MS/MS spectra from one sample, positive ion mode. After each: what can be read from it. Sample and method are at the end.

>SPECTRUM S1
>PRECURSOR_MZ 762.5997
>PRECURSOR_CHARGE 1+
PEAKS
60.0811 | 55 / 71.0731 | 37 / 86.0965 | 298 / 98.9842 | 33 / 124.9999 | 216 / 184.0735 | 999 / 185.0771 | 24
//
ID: Fragments are those of a phosphatidylcholine. Mass fits PC 34:0, C42H84NO8P, as [M+H]+. Only the total of carbons and double bonds is known. tR 272 s.
Peak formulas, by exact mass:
- m/z 60.0811 C3H10N+
- m/z 86.0965 C5H12N+
- m/z 124.9999 C2H6O4P+
- m/z 184.0735 C5H15NO4P+

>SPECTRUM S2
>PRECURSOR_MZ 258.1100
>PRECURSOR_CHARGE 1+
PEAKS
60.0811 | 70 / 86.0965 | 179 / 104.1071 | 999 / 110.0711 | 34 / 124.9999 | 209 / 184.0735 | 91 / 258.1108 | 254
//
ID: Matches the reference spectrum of Glycero-3-phosphocholine. Formula C8H21NO6P, ion [M]+, structure C(O)C(O)COP(=O)(O)OCC[N+](C)(C)C. Belongs to Lipids and lipid-like molecules / Glycerophospholipids. tR 267 s.
Peak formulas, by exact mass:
- m/z 60.0811 C3H10N+
- m/z 86.0965 C5H12N+
- m/z 104.1071 C5H14NO+
- m/z 124.9999 C2H6O4P+
- m/z 184.0735 C5H15NO4P+
- m/z 258.1108 precursor

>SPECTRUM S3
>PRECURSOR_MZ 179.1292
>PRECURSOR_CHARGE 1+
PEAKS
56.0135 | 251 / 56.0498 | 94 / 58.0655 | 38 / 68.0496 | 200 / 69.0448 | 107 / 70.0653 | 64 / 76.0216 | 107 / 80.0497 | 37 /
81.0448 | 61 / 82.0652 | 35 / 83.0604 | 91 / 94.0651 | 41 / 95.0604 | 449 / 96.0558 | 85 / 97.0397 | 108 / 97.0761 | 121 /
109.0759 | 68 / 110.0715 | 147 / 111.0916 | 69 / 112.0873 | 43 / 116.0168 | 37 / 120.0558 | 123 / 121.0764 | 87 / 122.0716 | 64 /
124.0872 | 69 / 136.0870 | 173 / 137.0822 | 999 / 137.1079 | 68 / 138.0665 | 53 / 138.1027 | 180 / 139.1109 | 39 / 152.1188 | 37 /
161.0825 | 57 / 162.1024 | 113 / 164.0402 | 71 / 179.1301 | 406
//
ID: The ion is C9H15N4+. tR 258 s.
Peak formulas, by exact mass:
- m/z 56.0498 C3H6N+
- m/z 68.0496 C4H6N+
- m/z 69.0448 C3H5N2+
- m/z 70.0653 C4H8N+
- m/z 81.0448 C4H5N2+
- m/z 83.0604 C4H7N2+
- m/z 94.0651 C6H8N+
- m/z 95.0604 C5H7N2+
- m/z 96.0558 C4H6N3+
- m/z 97.0761 C5H9N2+
- m/z 109.0759 C6H9N2+
- m/z 110.0715 C5H8N3+
- m/z 111.0916 C6H11N2+
- m/z 112.0873 C5H10N3+
- m/z 120.0558 C6H6N3+
- m/z 121.0764 C7H9N2+
- m/z 122.0716 C6H8N3+
- m/z 124.0872 C6H10N3+
- m/z 136.0870 C7H10N3+
- m/z 137.0822 C6H9N4+
- m/z 137.1079 C8H13N2+
- m/z 138.1027 C7H12N3+
- m/z 162.1024 C9H12N3+
- m/z 179.1301 precursor

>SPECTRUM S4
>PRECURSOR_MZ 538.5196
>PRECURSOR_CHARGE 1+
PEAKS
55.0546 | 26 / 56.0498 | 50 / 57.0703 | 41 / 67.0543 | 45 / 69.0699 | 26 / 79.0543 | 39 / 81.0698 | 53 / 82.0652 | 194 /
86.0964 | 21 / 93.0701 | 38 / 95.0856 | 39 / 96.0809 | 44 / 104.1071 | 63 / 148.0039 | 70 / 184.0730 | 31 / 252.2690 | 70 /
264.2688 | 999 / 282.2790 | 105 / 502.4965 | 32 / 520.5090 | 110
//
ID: Head-group and chain ions give ceramide: Cer 18:1;O2/16:0, C34H67NO3, [M+H]+. tR 260 s.
Peak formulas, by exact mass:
- m/z 56.0498 C3H6N+
- m/z 57.0703 C4H9+
- m/z 67.0543 C5H7+
- m/z 81.0698 C6H9+
- m/z 82.0652 C5H8N+
- m/z 96.0809 C6H10N+
- m/z 252.2690 C17H34N+
- m/z 264.2688 C18H34N+
- m/z 282.2790 C18H36NO+
- m/z 520.5090 C34H66NO2+

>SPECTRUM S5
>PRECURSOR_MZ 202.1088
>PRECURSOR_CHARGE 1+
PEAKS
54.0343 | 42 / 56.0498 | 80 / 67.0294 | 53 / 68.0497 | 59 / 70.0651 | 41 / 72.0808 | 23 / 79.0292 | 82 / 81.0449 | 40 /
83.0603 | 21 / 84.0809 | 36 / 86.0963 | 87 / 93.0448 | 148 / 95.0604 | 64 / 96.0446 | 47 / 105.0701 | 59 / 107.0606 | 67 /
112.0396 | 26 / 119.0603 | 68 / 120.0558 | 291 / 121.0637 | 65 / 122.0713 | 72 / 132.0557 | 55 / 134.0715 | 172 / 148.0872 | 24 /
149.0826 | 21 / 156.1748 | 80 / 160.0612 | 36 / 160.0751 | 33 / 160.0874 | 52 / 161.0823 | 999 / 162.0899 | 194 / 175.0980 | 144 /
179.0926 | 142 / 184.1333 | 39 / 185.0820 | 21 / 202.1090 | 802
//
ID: The ion is C10H12N5+. tR 253 s.
Peak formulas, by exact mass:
- m/z 54.0343 C3H4N+
- m/z 56.0498 C3H6N+
- m/z 67.0294 C3H3N2+
- m/z 68.0497 C4H6N+
- m/z 70.0651 C4H8N+
- m/z 79.0292 C4H3N2+
- m/z 81.0449 C4H5N2+
- m/z 93.0448 C5H5N2+
- m/z 95.0604 C5H7N2+
- m/z 107.0606 C6H7N2+
- m/z 119.0603 C7H7N2+
- m/z 120.0558 C6H6N3+
- m/z 122.0713 C6H8N3+
- m/z 132.0557 C7H6N3+
- m/z 134.0715 C7H8N3+
- m/z 160.0874 C9H10N3+
- m/z 161.0823 C8H9N4+
- m/z 162.0899 C8H10N4+•
- m/z 175.0980 C9H11N4+
- m/z 202.1090 precursor

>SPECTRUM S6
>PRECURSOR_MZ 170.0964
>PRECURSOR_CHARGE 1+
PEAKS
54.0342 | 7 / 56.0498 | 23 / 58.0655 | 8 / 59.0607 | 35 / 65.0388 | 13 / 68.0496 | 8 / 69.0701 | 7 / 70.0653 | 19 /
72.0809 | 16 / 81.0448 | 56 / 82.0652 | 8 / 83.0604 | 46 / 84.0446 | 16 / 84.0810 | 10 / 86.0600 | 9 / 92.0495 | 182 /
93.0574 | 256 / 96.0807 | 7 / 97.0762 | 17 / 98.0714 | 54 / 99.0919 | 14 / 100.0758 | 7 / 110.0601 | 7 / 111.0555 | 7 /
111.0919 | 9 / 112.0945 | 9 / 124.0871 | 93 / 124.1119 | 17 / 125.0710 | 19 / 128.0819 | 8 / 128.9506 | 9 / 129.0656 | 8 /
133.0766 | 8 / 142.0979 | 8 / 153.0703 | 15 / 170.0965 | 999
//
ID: The ion is C12H12N+. Likely class: Benzene and substituted derivatives. tR 267 s.
Peak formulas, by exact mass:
- m/z 56.0498 C3H6N+
- m/z 65.0388 C5H5+
- m/z 70.0653 C4H8N+
- m/z 92.0495 C6H6N+
- m/z 93.0574 C6H7N+•
- m/z 153.0703 C12H9+
- m/z 170.0965 precursor

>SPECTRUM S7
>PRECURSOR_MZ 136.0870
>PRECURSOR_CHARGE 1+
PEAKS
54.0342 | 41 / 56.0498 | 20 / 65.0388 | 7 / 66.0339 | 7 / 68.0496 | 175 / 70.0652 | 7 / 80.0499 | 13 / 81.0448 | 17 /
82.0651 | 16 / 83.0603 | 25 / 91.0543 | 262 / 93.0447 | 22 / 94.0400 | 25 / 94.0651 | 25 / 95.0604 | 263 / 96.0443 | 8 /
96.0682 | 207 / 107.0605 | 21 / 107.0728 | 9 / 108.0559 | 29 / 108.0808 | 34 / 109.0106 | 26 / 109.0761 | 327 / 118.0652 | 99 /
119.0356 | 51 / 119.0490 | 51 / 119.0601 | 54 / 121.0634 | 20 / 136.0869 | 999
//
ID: The ion is C7H10N3+. tR 258 s.
Peak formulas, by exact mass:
- m/z 54.0342 C3H4N+
- m/z 56.0498 C3H6N+
- m/z 68.0496 C4H6N+
- m/z 81.0448 C4H5N2+
- m/z 82.0651 C5H8N+
- m/z 83.0603 C4H7N2+
- m/z 93.0447 C5H5N2+
- m/z 94.0400 C4H4N3+
- m/z 94.0651 C6H8N+
- m/z 95.0604 C5H7N2+
- m/z 107.0605 C6H7N2+
- m/z 108.0559 C5H6N3+
- m/z 109.0761 C6H9N2+
- m/z 119.0601 C7H7N2+
- m/z 136.0869 precursor

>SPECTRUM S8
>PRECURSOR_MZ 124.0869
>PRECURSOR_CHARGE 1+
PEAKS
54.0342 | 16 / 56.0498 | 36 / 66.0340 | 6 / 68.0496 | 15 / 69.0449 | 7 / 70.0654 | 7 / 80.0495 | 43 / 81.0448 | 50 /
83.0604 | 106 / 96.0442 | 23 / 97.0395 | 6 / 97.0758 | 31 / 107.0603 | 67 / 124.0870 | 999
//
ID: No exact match. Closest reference: 5-methylcytosine, Cc1cnc(=O)[nH]c1N ([M+H]+ 126.0662), shifted by -1.9793 (+CH2 -O). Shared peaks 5, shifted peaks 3. That gives C6H9N3 ([M+H]+). The link is tentative. tR 254 s.
Peak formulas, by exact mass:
- m/z 54.0342 C3H4N+
- m/z 56.0498 C3H6N+
- m/z 66.0340 C4H4N+
- m/z 69.0449 C3H5N2+
- m/z 80.0495 C5H6N+
- m/z 81.0448 C4H5N2+
- m/z 83.0604 C4H7N2+
- m/z 107.0603 C6H7N2+
- m/z 124.0870 precursor

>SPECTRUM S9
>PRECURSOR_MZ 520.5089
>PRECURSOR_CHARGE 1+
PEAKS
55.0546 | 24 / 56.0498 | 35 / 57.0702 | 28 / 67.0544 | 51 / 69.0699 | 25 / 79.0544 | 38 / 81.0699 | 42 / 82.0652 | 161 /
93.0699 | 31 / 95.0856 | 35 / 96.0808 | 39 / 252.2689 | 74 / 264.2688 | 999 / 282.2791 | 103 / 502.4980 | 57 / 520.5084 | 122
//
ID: Cer 18:1;O2/16:0, C34H67NO3, [M+H-H2O]+; ceramide by its class-specific fragments. tR 264 s.
Peak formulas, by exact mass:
- m/z 67.0544 C5H7+
- m/z 81.0699 C6H9+
- m/z 82.0652 C5H8N+
- m/z 252.2689 C17H34N+
- m/z 264.2688 C18H34N+
- m/z 282.2791 C18H36NO+
- m/z 502.4980 C34H64NO+
- m/z 520.5084 precursor

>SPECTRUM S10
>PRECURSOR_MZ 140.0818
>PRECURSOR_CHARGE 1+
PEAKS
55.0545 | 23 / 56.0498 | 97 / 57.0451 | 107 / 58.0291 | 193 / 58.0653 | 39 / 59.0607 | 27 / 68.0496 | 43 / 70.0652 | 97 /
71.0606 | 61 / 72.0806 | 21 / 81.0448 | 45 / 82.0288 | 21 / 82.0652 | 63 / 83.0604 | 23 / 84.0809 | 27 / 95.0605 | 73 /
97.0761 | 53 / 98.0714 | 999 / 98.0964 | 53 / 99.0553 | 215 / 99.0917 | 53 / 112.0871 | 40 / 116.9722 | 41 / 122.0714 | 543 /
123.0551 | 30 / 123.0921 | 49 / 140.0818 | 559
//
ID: Ion C6H10N3O+, likely [M+H]+ of C6H9N3O; structure open. tR 264 s.
Peak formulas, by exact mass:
- m/z 56.0498 C3H6N+
- m/z 57.0451 C2H5N2+
- m/z 58.0291 C2H4NO+
- m/z 68.0496 C4H6N+
- m/z 70.0652 C4H8N+
- m/z 71.0606 C3H7N2+
- m/z 81.0448 C4H5N2+
- m/z 82.0652 C5H8N+
- m/z 95.0605 C5H7N2+
- m/z 97.0761 C5H9N2+
- m/z 98.0714 C4H8N3+
- m/z 99.0553 C4H7N2O+
- m/z 112.0871 C5H10N3+
- m/z 122.0714 C6H8N3+
- m/z 140.0818 precursor

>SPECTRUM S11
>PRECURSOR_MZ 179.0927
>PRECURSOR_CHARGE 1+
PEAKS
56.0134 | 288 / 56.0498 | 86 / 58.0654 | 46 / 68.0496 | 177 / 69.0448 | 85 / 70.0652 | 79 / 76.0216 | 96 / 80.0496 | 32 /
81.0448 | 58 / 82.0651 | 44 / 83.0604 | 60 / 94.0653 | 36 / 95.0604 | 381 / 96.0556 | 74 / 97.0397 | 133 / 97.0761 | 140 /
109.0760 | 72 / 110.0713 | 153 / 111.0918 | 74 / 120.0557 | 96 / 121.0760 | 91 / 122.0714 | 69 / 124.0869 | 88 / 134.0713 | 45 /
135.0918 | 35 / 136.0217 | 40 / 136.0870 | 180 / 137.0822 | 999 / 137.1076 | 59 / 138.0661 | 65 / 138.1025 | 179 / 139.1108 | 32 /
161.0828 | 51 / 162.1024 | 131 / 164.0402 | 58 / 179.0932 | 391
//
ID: The ion is C8H11N4O+. tR 263 s.
Peak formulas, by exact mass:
- m/z 56.0134 C2H2NO+
- m/z 56.0498 C3H6N+
- m/z 58.0654 C3H8N+
- m/z 68.0496 C4H6N+
- m/z 69.0448 C3H5N2+
- m/z 70.0652 C4H8N+
- m/z 81.0448 C4H5N2+
- m/z 82.0651 C5H8N+
- m/z 83.0604 C4H7N2+
- m/z 95.0604 C5H7N2+
- m/z 96.0556 C4H6N3+
- m/z 97.0397 C4H5N2O+
- m/z 97.0761 C5H9N2+
- m/z 109.0760 C6H9N2+
- m/z 110.0713 C5H8N3+
- m/z 111.0918 C6H11N2+
- m/z 120.0557 C6H6N3+
- m/z 121.0760 C7H9N2+
- m/z 122.0714 C6H8N3+
- m/z 124.0869 C6H10N3+
- m/z 134.0713 C7H8N3+
- m/z 136.0870 C7H10N3+
- m/z 137.0822 C6H9N4+
- m/z 138.0661 C6H8N3O+
- m/z 161.0828 C8H9N4+
- m/z 179.0932 precursor

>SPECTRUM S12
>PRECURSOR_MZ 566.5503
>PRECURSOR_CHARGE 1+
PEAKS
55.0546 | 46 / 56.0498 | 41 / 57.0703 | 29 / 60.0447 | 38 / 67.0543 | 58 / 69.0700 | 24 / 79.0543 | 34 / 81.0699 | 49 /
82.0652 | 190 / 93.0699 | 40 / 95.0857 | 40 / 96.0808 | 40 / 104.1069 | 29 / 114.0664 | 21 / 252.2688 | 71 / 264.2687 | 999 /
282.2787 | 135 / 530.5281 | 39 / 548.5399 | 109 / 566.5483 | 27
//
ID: ceramide; Cer 18:1;O2/18:0; C36H71NO3; [M+H]+. tR 265 s.
Peak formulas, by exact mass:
- m/z 55.0546 C4H7+
- m/z 56.0498 C3H6N+
- m/z 67.0543 C5H7+
- m/z 81.0699 C6H9+
- m/z 82.0652 C5H8N+
- m/z 93.0699 C7H9+
- m/z 95.0857 C7H11+
- m/z 252.2688 C17H34N+
- m/z 264.2687 C18H34N+
- m/z 282.2787 C18H36NO+
- m/z 548.5399 C36H70NO2+
- m/z 566.5483 precursor

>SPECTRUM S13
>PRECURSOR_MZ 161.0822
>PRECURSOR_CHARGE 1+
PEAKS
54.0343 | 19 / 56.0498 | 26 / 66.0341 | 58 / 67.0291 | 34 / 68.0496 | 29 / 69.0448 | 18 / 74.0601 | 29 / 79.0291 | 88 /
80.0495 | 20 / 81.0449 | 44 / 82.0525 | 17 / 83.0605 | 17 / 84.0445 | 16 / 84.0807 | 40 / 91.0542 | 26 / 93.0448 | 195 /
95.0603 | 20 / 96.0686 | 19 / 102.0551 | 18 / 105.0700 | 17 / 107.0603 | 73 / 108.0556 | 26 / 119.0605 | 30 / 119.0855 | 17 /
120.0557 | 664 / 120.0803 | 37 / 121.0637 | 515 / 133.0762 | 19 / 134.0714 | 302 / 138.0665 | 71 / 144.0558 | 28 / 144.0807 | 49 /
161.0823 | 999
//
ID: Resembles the [M+H-H2O]+ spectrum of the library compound (CCc1noc(C2CN=CNC2)n1, m/z 163.0978); the precursor differs by -H2. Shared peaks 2, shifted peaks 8. Ion formula C8H9N4+. The link is tentative. tR 268 s.
Peak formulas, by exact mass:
- m/z 54.0343 C3H4N+
- m/z 79.0291 C4H3N2+
- m/z 81.0449 C4H5N2+
- m/z 93.0448 C5H5N2+
- m/z 95.0603 C5H7N2+
- m/z 119.0605 C7H7N2+
- m/z 120.0557 C6H6N3+
- m/z 121.0637 C6H7N3+•
- m/z 134.0714 C7H8N3+
- m/z 161.0823 precursor

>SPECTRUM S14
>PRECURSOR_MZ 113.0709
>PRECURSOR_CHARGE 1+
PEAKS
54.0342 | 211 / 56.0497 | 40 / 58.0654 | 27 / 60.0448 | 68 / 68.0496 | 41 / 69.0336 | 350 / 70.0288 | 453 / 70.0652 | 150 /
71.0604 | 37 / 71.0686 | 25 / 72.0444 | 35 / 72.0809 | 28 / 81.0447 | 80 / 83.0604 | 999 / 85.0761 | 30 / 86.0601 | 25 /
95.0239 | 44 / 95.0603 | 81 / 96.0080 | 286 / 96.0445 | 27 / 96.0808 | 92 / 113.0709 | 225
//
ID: Ion C5H9N2O+, likely [M+H]+ of C5H8N2O; structure open. tR 270 s.
Peak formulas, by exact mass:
- m/z 54.0342 C3H4N+
- m/z 56.0497 C3H6N+
- m/z 60.0448 C2H6NO+
- m/z 68.0496 C4H6N+
- m/z 69.0336 C4H5O+
- m/z 70.0288 C3H4NO+
- m/z 70.0652 C4H8N+
- m/z 81.0447 C4H5N2+
- m/z 83.0604 C4H7N2+
- m/z 95.0603 C5H7N2+
- m/z 113.0709 precursor
Possible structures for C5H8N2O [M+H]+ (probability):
- 2H-pyrimidin-1-ylmethanol, OCN1C=CC=NC1: 0.13
- something else: 0.87

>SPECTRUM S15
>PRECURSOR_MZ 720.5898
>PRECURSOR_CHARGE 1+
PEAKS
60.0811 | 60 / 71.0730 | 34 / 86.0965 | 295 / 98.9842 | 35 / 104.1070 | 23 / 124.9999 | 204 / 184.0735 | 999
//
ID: Lipid: PC O-32:0 (C40H82NO7P, [M+H]+). tR 269 s.
Peak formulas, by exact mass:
- m/z 60.0811 C3H10N+
- m/z 86.0965 C5H12N+
- m/z 124.9999 C2H6O4P+
- m/z 184.0735 C5H15NO4P+

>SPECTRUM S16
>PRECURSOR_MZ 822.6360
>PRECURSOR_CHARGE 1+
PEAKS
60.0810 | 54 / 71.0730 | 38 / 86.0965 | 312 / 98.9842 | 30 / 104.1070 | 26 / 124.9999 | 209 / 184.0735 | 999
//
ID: Lipid: PC O-40:5 (C48H88NO7P, [M+H]+). tR 264 s.
Peak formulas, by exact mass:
- m/z 60.0810 C3H10N+
- m/z 86.0965 C5H12N+
- m/z 124.9999 C2H6O4P+
- m/z 184.0735 C5H15NO4P+

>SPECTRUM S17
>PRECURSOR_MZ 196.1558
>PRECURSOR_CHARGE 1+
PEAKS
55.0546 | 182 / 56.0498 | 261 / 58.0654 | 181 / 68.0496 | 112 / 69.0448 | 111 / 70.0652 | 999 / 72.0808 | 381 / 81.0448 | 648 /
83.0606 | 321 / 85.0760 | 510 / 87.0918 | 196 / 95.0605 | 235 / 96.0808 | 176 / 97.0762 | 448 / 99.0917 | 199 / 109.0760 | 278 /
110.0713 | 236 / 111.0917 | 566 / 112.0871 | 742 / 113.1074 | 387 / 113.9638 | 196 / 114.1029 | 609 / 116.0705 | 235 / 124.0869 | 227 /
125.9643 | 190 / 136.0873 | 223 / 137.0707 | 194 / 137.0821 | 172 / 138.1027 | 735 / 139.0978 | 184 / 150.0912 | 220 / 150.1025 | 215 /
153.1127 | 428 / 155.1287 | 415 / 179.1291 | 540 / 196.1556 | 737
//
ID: The ion is C9H18N5+. tR 254 s.
Peak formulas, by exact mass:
- m/z 55.0546 C4H7+
- m/z 56.0498 C3H6N+
- m/z 58.0654 C3H8N+
- m/z 68.0496 C4H6N+
- m/z 69.0448 C3H5N2+
- m/z 70.0652 C4H8N+
- m/z 72.0808 C4H10N+
- m/z 81.0448 C4H5N2+
- m/z 83.0606 C4H7N2+
- m/z 85.0760 C4H9N2+
- m/z 87.0918 C4H11N2+
- m/z 95.0605 C5H7N2+
- m/z 96.0808 C6H10N+
- m/z 97.0762 C5H9N2+
- m/z 99.0917 C5H11N2+
- m/z 109.0760 C6H9N2+
- m/z 110.0713 C5H8N3+
- m/z 111.0917 C6H11N2+
- m/z 112.0871 C5H10N3+
- m/z 113.1074 C6H13N2+
- m/z 114.1029 C5H12N3+
- m/z 124.0869 C6H10N3+
- m/z 136.0873 C7H10N3+
- m/z 137.0821 C6H9N4+
- m/z 138.1027 C7H12N3+
- m/z 139.0978 C6H11N4+
- m/z 150.1025 C8H12N3+
- m/z 153.1127 C7H13N4+
- m/z 155.1287 C7H15N4+
- m/z 179.1291 C9H15N4+
- m/z 196.1556 precursor

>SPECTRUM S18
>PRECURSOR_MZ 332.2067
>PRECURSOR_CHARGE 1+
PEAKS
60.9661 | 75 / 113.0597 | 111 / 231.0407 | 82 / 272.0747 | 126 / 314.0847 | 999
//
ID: Unassigned. tR 269 s.

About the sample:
Organism: Mus musculus
MS platform: Q Exactive
Preparation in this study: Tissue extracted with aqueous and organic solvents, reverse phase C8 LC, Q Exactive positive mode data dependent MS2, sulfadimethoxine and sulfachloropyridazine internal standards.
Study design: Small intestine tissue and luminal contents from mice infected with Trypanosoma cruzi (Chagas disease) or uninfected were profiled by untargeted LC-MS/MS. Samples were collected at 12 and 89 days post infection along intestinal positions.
Sample: health: Chagas disease; time: 89 days post infection; method: C8 reverse phase, positive mode, Q Exactive ddMS2; distance from anus: 25 cm; treatment: Trypanosoma cruzi infection; setting: jejunum; material: small intestine tissue
Title: Mice GIMap Small-Intestine Positive
